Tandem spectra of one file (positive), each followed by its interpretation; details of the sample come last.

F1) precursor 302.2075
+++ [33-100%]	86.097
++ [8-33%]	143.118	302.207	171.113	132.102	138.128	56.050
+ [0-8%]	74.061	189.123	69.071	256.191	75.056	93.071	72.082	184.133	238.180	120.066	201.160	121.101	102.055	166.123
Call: Likely formula C14H27N3O4 ([M+H]+, ion C14H28N3O4+). Energy setting: 27.5.
Peaks:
302.207 C14H28N3O4+ precursor
189.123 C8H17N2O3+ loss of C6H11NO
171.113 C8H15N2O2+ loss of C6H13NO2
143.118 C7H15N2O+ loss of C7H13NO3
138.128 C9H16N+ loss of C5H12N2O4
132.102 C6H14NO2+ loss of C8H14N2O2
93.071 C7H9+
86.097 C5H12N+
75.056 C2H7N2O+
74.061 C3H8NO+
72.082 C4H10N+
69.071 C5H9+
56.050 C3H6N+
Chance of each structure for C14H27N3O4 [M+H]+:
Gly-Ile-Ile, CCC(C)C(NC(=O)C(NC(=O)CN)C(C)CC)C(=O)O: 0.17
Gly-Leu-Ile, CCC(C)C(NC(=O)C(CC(C)C)NC(=O)CN)C(=O)O: 0.05
Gly-Ile-Leu, CCC(C)C(NC(=O)CN)C(=O)NC(CC(C)C)C(=O)O: 0.04
other: 0.74

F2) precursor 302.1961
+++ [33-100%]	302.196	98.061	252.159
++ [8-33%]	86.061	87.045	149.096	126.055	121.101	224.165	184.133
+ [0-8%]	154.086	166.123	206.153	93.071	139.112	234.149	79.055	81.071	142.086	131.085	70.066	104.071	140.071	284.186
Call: Likely formula C15H27NO5 ([M+H]+, ion C15H28NO5+). Likely class: Carboxylic acids and derivatives. Energy setting: 27.5.
Peaks:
302.196 C15H28NO5+ precursor
252.159 C14H22NO3+ loss of CH6O2
234.149 C14H20NO2+ loss of CH8O3
224.165 C13H22NO2+ loss of C2H6O3
206.153 C13H20NO+ loss of C2H8O4
184.133 C10H18NO2+ loss of C5H10O3
166.123 C10H16NO+ loss of C5H12O4
154.086 C8H12NO2+ loss of C7H16O3
149.096 C10H13O+ loss of C5H15NO4
142.086 C7H12NO2+ loss of C8H16O3
139.112 C9H15O+ loss of C6H13NO4
131.085 C10H11+ loss of C5H17NO5
126.055 C6H8NO2+ loss of C9H20O3
121.101 C9H13+ loss of C6H15NO5
98.061 C5H8NO+
93.071 C7H9+
87.045 C4H7O2+
86.061 C4H8NO+
81.071 C6H9+
79.055 C6H7+
70.066 C4H8N+

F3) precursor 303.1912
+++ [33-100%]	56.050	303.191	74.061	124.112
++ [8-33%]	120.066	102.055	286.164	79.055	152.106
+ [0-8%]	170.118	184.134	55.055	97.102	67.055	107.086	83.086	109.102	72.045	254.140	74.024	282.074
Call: Likely formula C14H26N2O5 ([M+H]+, ion C14H27N2O5+). Likely class: Carboxylic acids and derivatives. Energy setting: 27.5.
Peaks:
303.191 C14H27N2O5+ precursor
184.134 C10H18NO2+ loss of C4H9NO3
170.118 C9H16NO2+ loss of C5H11NO3
152.106 C9H14NO+ loss of C5H13NO4
124.112 C8H14N+ loss of C6H13NO5
120.066 C4H10NO3+ loss of C10H17NO2
109.102 C8H13+ loss of C6H14N2O5
107.086 C8H11+ loss of C6H16N2O5
102.055 C4H8NO2+
97.102 C7H13+
83.086 C6H11+
79.055 C6H7+
74.061 C3H8NO+
67.055 C5H7+
56.050 C3H6N+
55.055 C4H7+

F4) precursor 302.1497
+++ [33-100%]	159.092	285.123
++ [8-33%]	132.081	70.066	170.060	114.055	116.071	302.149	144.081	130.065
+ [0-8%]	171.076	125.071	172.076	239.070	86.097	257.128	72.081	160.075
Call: C16H19N3O3, [M+H]+: trp-pro or an isomer (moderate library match). NC(Cc1c[nH]c2ccccc12)C(=O)N1CCCC1C(=O)O. (Carboxylic acids and derivatives). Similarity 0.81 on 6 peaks. Energy setting: 27.5.
Peaks:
302.149 C16H20N3O3+ precursor
285.123 C16H17N2O3+ loss of NH3
257.128 C15H17N2O2+ loss of CH3NO
170.060 C11H8NO+ loss of C5H12N2O2
159.092 C10H11N2+ loss of C6H9NO3
144.081 C10H10N+ loss of C6H10N2O3
132.081 C9H10N+ loss of C7H10N2O3

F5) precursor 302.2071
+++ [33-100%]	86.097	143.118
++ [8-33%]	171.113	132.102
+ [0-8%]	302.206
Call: Likely formula C14H27N3O4 ([M+H]+, ion C14H28N3O4+). Energy setting: 27.5.
Peaks:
302.206 C14H28N3O4+ precursor
171.113 C8H15N2O2+ loss of C6H13NO2
143.118 C7H15N2O+ loss of C7H13NO3
132.102 C6H14NO2+ loss of C8H14N2O2
86.097 C5H12N+
Chance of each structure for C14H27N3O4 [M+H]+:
Gly-Ile-Ile, CCC(C)C(NC(=O)C(NC(=O)CN)C(C)CC)C(=O)O: 0.17
Gly-Leu-Ile, CCC(C)C(NC(=O)C(CC(C)C)NC(=O)CN)C(=O)O: 0.05
Gly-Ile-Leu, CCC(C)C(NC(=O)CN)C(=O)NC(CC(C)C)C(=O)O: 0.04
other: 0.74

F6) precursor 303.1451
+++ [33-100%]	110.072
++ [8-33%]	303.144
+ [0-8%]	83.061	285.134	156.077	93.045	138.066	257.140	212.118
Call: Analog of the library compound (O=C(Cc1ccccc1)NC(Cc1cnc[nH]1)C(=O)O); mass difference +29.0265, +CH3N. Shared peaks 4, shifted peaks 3. Likely C15H18N4O3, observed as [M+H]+. Treat the relationship as a lead only. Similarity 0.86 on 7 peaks. Energy setting: 27.5.
Peaks:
303.144 C15H19N4O3+ precursor
257.140 C14H17N4O+ loss of CH2O2
156.077 C6H10N3O2+ loss of C9H9NO
110.072 C5H8N3+ loss of C10H11NO3
93.045 C5H5N2+
83.061 C4H7N2+

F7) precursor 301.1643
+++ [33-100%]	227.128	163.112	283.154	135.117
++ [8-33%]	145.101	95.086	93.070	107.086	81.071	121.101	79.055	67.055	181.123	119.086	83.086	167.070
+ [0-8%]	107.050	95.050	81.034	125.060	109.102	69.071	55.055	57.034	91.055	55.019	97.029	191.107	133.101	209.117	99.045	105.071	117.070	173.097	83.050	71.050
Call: Likely formula C15H24O6 ([M+H]+, ion C15H25O6+). Energy setting: 27.5.
Peaks:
283.154 C15H23O5+ loss of H2O
227.128 C12H19O4+ loss of C3H6O2
181.123 C11H17O2+ loss of C4H8O4
167.070 C9H11O3+ loss of C6H14O3
163.112 C11H15O+ loss of C4H10O5
145.101 C11H13+ loss of C4H12O6
135.117 C10H15+ loss of C5H10O6
125.060 C7H9O2+ loss of C8H16O4
121.101 C9H13+ loss of C6H12O6
119.086 C9H11+ loss of C6H14O6
109.102 C8H13+ loss of C7H12O6
107.086 C8H11+ loss of C7H14O6
107.050 C7H7O+ loss of C8H18O5
95.086 C7H11+
95.050 C6H7O+
93.070 C7H9+
83.086 C6H11+
81.071 C6H9+
81.034 C5H5O+
79.055 C6H7+
69.071 C5H9+
67.055 C5H7+

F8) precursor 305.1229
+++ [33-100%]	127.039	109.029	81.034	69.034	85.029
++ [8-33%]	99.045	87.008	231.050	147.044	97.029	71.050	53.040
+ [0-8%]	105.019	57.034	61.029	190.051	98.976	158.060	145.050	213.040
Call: The ion is C13H21O8+. Energy setting: 27.5.
Peaks:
231.050 C9H11O7+ loss of C4H10O
147.044 C9H7O2+ loss of C4H14O6
127.039 C6H7O3+ loss of C7H14O5
109.029 C6H5O2+ loss of C7H16O6
105.019 C3H5O4+
99.045 C5H7O2+
97.029 C5H5O2+
87.008 C3H3O3+
85.029 C4H5O2+
81.034 C5H5O+
71.050 C4H7O+
69.034 C4H5O+
61.029 C2H5O2+
57.034 C3H5O+
53.040 C4H5+

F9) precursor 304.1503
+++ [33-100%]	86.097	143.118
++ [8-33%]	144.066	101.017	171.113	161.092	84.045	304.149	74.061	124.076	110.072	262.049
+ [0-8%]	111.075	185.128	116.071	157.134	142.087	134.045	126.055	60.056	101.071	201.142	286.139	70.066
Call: Likely formula C12H21N3O6 ([M+H]+, ion C12H22N3O6+). Energy setting: 27.5.
Peaks:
304.149 C12H22N3O6+ precursor
185.128 C9H17N2O2+ loss of C3H5NO4
171.113 C8H15N2O2+ loss of C4H7NO4
161.092 C6H13N2O3+ loss of C6H9NO3
144.066 C6H10NO3+ loss of C6H12N2O3
143.118 C7H15N2O+ loss of C5H7NO5
124.076 C7H10NO+ loss of C5H12N2O5
116.071 C5H10NO2+ loss of C7H12N2O4
110.072 C5H8N3+ loss of C7H14O6
86.097 C5H12N+
84.045 C4H6NO+
74.061 C3H8NO+
Chance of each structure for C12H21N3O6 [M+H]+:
Gly-Ile-Asp, CCC(C)C(NC(=O)CN)C(=O)NC(CC(=O)O)C(=O)O: 0.25
Gly-Leu-Asp, CC(C)CC(NC(=O)CN)C(=O)NC(CC(=O)O)C(=O)O: 0.08
other: 0.67

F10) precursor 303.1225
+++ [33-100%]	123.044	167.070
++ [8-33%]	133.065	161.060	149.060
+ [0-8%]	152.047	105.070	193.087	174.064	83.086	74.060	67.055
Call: Likely formula C17H18O5 ([M+H]+, ion C17H19O5+). Likely class: Isoflavonoids. Energy setting: 27.5.
Peaks:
167.070 C9H11O3+ loss of C8H8O2
161.060 C10H9O2+ loss of C7H10O3
149.060 C9H9O2+ loss of C8H10O3
133.065 C9H9O+ loss of C8H10O4
123.044 C7H7O2+ loss of C10H12O3
Chance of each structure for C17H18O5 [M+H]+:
COc1ccc(C2COc3cc(O)ccc3C2)c(OC)c1O: 0.35
3-(2-Hydroxy-3,4-dimethoxyphenyl)-7-chromanol, COc1ccc(C2COc3cc(O)ccc3C2)c(O)c1OC: 0.14
Sphaerosin, COc1c(O)ccc(C2COc3cc(O)ccc3C2)c1OC: 0.07
COc1cc(C2COc3cc(O)ccc3C2)cc(O)c1OC: 0.05
COc1cc(OC)c(C2COc3cc(O)ccc3C2)cc1O (in silico): 0.03
other: 0.36

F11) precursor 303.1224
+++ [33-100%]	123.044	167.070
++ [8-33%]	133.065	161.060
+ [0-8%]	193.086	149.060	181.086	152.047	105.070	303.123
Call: Likely formula C17H18O5 ([M+H]+, ion C17H19O5+). Likely class: Isoflavonoids. Energy setting: 27.5.
Peaks:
303.123 C17H19O5+ precursor
193.086 C11H13O3+ loss of C6H6O2
167.070 C9H11O3+ loss of C8H8O2
161.060 C10H9O2+ loss of C7H10O3
149.060 C9H9O2+ loss of C8H10O3
133.065 C9H9O+ loss of C8H10O4
123.044 C7H7O2+ loss of C10H12O3
Chance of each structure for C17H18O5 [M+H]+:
COc1ccc(C2COc3cc(O)ccc3C2)c(OC)c1O: 0.35
3-(2-Hydroxy-3,4-dimethoxyphenyl)-7-chromanol, COc1ccc(C2COc3cc(O)ccc3C2)c(O)c1OC: 0.14
Sphaerosin, COc1c(O)ccc(C2COc3cc(O)ccc3C2)c1OC: 0.07
COc1cc(C2COc3cc(O)ccc3C2)cc(O)c1OC: 0.05
COc1cc(OC)c(C2COc3cc(O)ccc3C2)cc1O (in silico): 0.03
other: 0.36

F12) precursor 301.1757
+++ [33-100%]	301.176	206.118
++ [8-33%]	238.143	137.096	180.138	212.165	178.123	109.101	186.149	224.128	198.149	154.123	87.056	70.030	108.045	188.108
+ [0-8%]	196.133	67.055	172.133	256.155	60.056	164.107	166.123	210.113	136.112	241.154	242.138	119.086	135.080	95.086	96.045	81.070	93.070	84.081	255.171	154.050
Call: Likely formula C14H24N2O5 ([M+H]+, ion C14H25N2O5+). Likely class: Carboxylic acids and derivatives. Energy setting: 27.5.
Peaks:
301.176 C14H25N2O5+ precursor
256.155 C13H22NO4+ loss of CH3NO
242.138 C12H20NO4+ loss of C2H5NO
241.154 C12H21N2O3+ loss of C2H4O2
238.143 C13H20NO3+ loss of CH5NO2
224.128 C12H18NO3+ loss of C2H7NO2
212.165 C12H22NO2+ loss of C2H3NO3
210.113 C11H16NO3+ loss of C3H9NO2
206.118 C12H16NO2+ loss of C2H9NO3
198.149 C11H20NO2+ loss of C3H5NO3
196.133 C11H18NO2+ loss of C3H7NO3
188.108 C12H14NO+ loss of C2H11NO4
186.149 C10H20NO2+ loss of C4H5NO3
180.138 C11H18NO+ loss of C3H7NO4
178.123 C11H16NO+ loss of C3H9NO4
172.133 C9H18NO2+ loss of C5H7NO3
166.123 C10H16NO+ loss of C4H9NO4
164.107 C10H14NO+ loss of C4H11NO4
154.123 C9H16NO+ loss of C5H9NO4
137.096 C9H13O+ loss of C5H12N2O4
136.112 C9H14N+ loss of C5H11NO5
135.080 C9H11O+ loss of C5H14N2O4
119.086 C9H11+ loss of C5H14N2O5
109.101 C8H13+ loss of C6H12N2O5
108.045 C6H6NO+ loss of C8H19NO4
96.045 C5H6NO+
95.086 C7H11+
93.070 C7H9+
87.056 C3H7N2O+
81.070 C6H9+
70.030 C3H4NO+
67.055 C5H7+

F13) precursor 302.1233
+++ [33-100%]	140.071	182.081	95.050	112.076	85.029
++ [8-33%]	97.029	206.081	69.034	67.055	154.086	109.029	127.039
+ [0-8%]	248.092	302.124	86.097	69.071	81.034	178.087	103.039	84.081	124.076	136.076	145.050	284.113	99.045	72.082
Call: The ion is C13H20NO7+. Energy setting: 27.5.
Peaks:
302.124 C13H20NO7+ precursor
248.092 C13H14NO4+ loss of 3 H2O
206.081 C11H12NO3+ loss of C2H8O4
182.081 C9H12NO3+ loss of C4H8O4
178.087 C10H12NO2+ loss of C3H8O5
154.086 C8H12NO2+ loss of C5H8O5
140.071 C7H10NO2+ loss of C6H10O5
127.039 C6H7O3+ loss of C7H13NO4
112.076 C6H10NO+ loss of C7H10O6
109.029 C6H5O2+ loss of C7H15NO5
103.039 C4H7O3+ loss of C9H13NO4
97.029 C5H5O2+
95.050 C6H7O+
86.097 C5H12N+
85.029 C4H5O2+
81.034 C5H5O+
69.071 C5H9+
69.034 C4H5O+
67.055 C5H7+

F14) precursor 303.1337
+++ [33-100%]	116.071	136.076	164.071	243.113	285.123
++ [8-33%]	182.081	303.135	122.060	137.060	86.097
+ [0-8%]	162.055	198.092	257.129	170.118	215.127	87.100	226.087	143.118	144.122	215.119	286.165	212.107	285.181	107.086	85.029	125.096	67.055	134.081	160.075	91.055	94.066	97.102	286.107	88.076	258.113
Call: The ion is C16H19N2O4+. Energy setting: 27.5.
Peaks:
303.135 C16H19N2O4+ precursor
285.123 C16H17N2O3+ loss of H2O
257.129 C15H17N2O2+ loss of CH2O2
243.113 C14H15N2O2+ loss of C2H4O2
226.087 C14H12NO2+ loss of C2H7NO2
215.119 C13H15N2O+ loss of C3H4O3
198.092 C13H12NO+ loss of C3H7NO3
182.081 C9H12NO3+ loss of C7H7NO
164.071 C9H10NO2+ loss of C7H9NO2
162.055 C9H8NO2+ loss of C7H11NO2
137.060 C8H9O2+ loss of C8H10N2O2
136.076 C8H10NO+ loss of C8H9NO3
122.060 C7H8NO+ loss of C9H11NO3
116.071 C5H10NO2+ loss of C11H9NO2
86.097 C5H12N+
Chance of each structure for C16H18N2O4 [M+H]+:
C=CC1=C(C)C(=CC2=C(C)C(CCC(=O)O)C(=O)N2)NC1=O: 0.06
C=CC1=C(C)C(=O)NC1=CC1=C(C)C(CCC(=O)O)C(=O)N1: 0.04
other: 0.90

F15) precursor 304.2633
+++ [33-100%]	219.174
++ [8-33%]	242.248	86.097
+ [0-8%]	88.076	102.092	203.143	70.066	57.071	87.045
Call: The ion is C20H34NO+. Energy setting: 27.5.
Peaks:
219.174 C15H23O+ loss of C5H11N
102.092 C5H12NO+
88.076 C4H10NO+
86.097 C5H12N+

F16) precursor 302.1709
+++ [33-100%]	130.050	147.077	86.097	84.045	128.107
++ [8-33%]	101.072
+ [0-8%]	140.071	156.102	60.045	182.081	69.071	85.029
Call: Likely formula C13H23N3O5 ([M+H]+, ion C13H24N3O5+). Likely class: Carboxylic acids and derivatives. Energy setting: 27.5.
Peaks:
147.077 C5H11N2O3+ loss of C8H13NO2
140.071 C7H10NO2+ loss of C6H14N2O3
130.050 C5H8NO3+ loss of C8H16N2O2
128.107 C7H14NO+ loss of C6H10N2O4
101.072 C4H9N2O+
86.097 C5H12N+
84.045 C4H6NO+

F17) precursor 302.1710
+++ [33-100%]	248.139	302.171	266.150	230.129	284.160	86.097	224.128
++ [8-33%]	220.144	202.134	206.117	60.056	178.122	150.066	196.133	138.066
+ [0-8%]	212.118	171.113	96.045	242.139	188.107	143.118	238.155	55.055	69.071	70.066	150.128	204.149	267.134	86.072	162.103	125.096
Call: Likely formula C13H23N3O5 ([M+H]+, ion C13H24N3O5+). Energy setting: 27.5.
Peaks:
302.171 C13H24N3O5+ precursor
284.160 C13H22N3O4+ loss of H2O
266.150 C13H20N3O3+ loss of 2 H2O
248.139 C13H18N3O2+ loss of 3 H2O
242.139 C12H20NO4+ loss of CH4N2O
230.129 C13H16N3O+ loss of H8O4
224.128 C12H18NO3+ loss of CH6N2O2
220.144 C12H18N3O+ loss of CH6O4
212.118 C13H14N3+ loss of H10O5
206.117 C12H16NO2+ loss of CH8N2O3
202.134 C12H16N3+ loss of CH8O5
196.133 C11H18NO2+ loss of C2H6N2O3
188.107 C12H14NO+ loss of CH10N2O4
178.122 C11H16NO+ loss of C2H8N2O4
171.113 C8H15N2O2+ loss of C5H9NO3
150.066 C7H8N3O+ loss of C6H16O4
138.066 C6H8N3O+ loss of C7H16O4
96.045 C5H6NO+
86.097 C5H12N+

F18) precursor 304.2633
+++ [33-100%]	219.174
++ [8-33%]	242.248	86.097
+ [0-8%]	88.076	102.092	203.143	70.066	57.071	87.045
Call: The ion is C20H34NO+. Energy setting: 27.5.
Peaks:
219.174 C15H23O+ loss of C5H11N
102.092 C5H12NO+
88.076 C4H10NO+
86.097 C5H12N+

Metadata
Source given for the study: Astragalus membranaceus
MS platform: Q Exactive
Data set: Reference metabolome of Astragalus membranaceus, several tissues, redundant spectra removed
